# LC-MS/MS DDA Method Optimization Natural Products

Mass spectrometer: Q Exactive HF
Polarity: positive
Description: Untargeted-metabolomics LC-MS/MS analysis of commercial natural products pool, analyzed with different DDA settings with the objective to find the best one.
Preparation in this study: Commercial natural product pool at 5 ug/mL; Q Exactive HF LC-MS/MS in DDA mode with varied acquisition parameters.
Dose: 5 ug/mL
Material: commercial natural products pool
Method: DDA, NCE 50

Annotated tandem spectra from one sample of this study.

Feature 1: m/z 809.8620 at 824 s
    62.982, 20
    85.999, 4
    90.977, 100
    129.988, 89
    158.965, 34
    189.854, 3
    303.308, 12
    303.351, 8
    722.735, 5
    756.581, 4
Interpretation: No annotation.

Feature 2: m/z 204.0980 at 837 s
    58.996, 2
    62.061, 4
    70.066, 2
    71.061, 2
    72.045, 20 C3H6NO+ (C4H8N2O3 lost)
    73.029, 100 C3H5O2+ (C4H9N3O2 lost)
    86.072, 5 C3H8N3+ (C4H6O4 lost)
    87.056, 5 C3H7N2O+ (C4H7NO3 lost)
    90.055, 12 C3H8NO2+ (C4H6N2O2 lost)
    112.088, 4
    121.966, 14
    132.077, 17 C4H10N3O2+ (C3H4O2 lost)
    158.093, 4
    204.099, 5 precursor
Interpretation: Ion formula probably C7H14N3O4+.

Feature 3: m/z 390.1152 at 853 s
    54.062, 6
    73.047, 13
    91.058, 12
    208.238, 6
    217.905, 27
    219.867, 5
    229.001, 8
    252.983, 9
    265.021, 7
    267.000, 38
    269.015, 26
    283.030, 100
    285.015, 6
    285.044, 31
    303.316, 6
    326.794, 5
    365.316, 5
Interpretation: No annotation.

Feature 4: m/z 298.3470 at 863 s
    55.055, 3
    57.071, 26 C4H9+
    58.066, 5 C3H8N+
    67.055, 2
    69.070, 5 C5H9+
    71.086, 12 C5H11+
    72.081, 10 C4H10N+
    73.047, 3
    74.097, 98 C4H12N+
    81.071, 3
    83.086, 2
    85.102, 6 C6H13+
    91.058, 3
    109.101, 2
    267.999, 6
    284.032, 6
    298.347, 100 precursor
Interpretation: Ion formula C20H44N+; adduct and structure open.
